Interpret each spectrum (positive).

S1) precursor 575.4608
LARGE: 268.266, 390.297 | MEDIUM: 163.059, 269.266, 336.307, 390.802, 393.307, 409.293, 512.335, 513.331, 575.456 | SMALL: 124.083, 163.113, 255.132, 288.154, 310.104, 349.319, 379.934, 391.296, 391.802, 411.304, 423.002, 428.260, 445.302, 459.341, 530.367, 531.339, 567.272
No annotation. RT = 6.0 min

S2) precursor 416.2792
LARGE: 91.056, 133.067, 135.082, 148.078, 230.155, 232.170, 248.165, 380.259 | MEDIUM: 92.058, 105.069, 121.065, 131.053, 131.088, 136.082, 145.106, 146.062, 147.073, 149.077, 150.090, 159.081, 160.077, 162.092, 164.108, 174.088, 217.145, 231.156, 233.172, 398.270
Putatively Salmeterol (C25H37NO4, [M+H]+): OCc1cc(C(O)CNCCCCCCOCCCCc2ccccc2)ccc1O. RT = 4.9 min.
Assigned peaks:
  398.270 C25H36NO3+ (loss of H2O)
  380.259 C25H34NO2+ (loss of 2 H2O)
  232.170 C15H22NO+
  230.155 C15H20NO+
  217.145 C11H21O4+
  164.108 C10H14NO+
  162.092 C10H12NO+
  160.077 C10H10NO+
  159.081 C11H11O+
  146.062 C9H8NO+
  135.082 C9H11O+
  121.065 C8H9O+

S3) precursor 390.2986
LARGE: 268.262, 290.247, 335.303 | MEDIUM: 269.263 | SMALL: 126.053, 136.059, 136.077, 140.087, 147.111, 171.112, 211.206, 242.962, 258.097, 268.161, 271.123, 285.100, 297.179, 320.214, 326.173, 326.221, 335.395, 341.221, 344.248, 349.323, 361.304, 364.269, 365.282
No annotation. RT = 6.0 min

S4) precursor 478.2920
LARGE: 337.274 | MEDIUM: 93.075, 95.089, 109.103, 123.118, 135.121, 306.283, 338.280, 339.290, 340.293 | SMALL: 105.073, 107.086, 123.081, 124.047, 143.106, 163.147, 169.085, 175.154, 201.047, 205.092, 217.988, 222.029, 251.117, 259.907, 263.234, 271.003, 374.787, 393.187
Fragments are those of a lysophosphatidylethanolamine. Mass fits LPE 18:2, C23H44NO7P, as [M+H]+. RT = 6.4 min.
Assigned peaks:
  339.290 C21H39O3+
  337.274 C21H37O3+
  306.283 C20H36NO+
  123.118 C9H15+
  123.081 C8H11O+
  107.086 C8H11+

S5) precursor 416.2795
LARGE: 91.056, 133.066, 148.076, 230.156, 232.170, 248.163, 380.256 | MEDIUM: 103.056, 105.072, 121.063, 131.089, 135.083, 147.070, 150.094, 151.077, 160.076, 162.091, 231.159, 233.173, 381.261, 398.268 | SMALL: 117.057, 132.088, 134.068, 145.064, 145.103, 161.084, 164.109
Putatively Salmeterol (C25H37NO4, [M+H]+): OCc1cc(C(O)CNCCCCCCOCCCCc2ccccc2)ccc1O. RT = 4.9 min.
Assigned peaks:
  230.156 C15H20NO+
  164.109 C10H14NO+
  160.076 C10H10NO+
  151.077 C9H11O2+
  148.076 C9H10NO+
  145.103 C11H13+
  133.066 C9H9O+
  103.056 C8H7+

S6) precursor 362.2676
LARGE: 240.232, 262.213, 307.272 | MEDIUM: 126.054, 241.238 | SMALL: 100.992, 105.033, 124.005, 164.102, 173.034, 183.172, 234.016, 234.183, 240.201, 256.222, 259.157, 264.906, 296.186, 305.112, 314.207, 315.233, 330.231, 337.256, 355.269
No confident match or formula. RT = 5.4 min

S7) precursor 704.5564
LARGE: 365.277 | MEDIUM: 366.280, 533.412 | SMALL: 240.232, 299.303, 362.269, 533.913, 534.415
Unassigned. RT = 5.4 min

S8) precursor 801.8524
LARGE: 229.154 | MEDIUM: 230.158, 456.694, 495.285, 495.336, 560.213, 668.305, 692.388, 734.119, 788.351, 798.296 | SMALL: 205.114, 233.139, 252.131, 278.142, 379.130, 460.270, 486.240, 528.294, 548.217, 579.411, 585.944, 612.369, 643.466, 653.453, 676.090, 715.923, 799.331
No confident match or formula. RT = 4.0 min

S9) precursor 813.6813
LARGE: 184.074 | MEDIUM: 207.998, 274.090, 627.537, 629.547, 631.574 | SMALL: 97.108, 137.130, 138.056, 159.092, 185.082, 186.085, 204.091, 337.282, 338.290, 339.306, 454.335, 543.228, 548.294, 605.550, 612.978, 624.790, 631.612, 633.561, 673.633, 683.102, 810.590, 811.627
Fragments are those of a sphingomyelin. Mass fits SM 42:2;O2, C47H93N2O6P, as [M+H]+. RT = 6.4 min.
Assigned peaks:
  339.306 C25H39+
  159.092 C10H11N2+
  138.056 C7H8NO2+

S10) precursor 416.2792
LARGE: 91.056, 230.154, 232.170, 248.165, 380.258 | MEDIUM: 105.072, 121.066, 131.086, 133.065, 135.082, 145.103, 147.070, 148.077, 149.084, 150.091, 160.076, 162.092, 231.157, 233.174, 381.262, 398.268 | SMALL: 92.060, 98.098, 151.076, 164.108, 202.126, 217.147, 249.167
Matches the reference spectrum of Salmeterol. Formula C25H37NO4, ion [M+H]+, structure OCc1cc(C(O)CNCCCCCCOCCCCc2ccccc2)ccc1O. RT = 5.1 min.
Assigned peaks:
  248.165 C15H22NO2+
  232.170 C15H22NO+
  230.154 C15H20NO+
  164.108 C10H14NO+
  162.092 C10H12NO+
  160.076 C10H10NO+
  151.076 C9H11O2+
  149.084 C9H11NO+•
  148.077 C9H10NO+
  135.082 C9H11O+
  133.065 C9H9O+
  131.086 C10H11+
  121.066 C8H9O+
  98.098 C6H12N+

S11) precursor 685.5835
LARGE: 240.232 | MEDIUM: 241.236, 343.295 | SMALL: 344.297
Ion formula C38H77N4O6+; adduct and structure open. Confidence 0.97. RT = 5.4 min.
Ranked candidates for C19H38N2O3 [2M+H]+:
  Lauramidopropyl betaine, CCCCCCCCCCCC(=O)NCCC[N+](C)(C)CC(=O)[O-] 30%
  not listed 70%

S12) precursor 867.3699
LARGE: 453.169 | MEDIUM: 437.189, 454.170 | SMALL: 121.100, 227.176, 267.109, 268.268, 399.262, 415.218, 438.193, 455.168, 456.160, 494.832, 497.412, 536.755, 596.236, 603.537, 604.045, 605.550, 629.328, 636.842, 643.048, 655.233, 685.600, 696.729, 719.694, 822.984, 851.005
No annotation. RT = 6.1 min

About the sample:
Species: Homo sapiens
Acquired on: maXis
Clinical group: cystic fibrosis
Method: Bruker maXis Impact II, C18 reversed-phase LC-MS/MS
Material: sputum
Extract: ethyl acetate and methanol
Data set: Longitudinal CF Sputum Samples
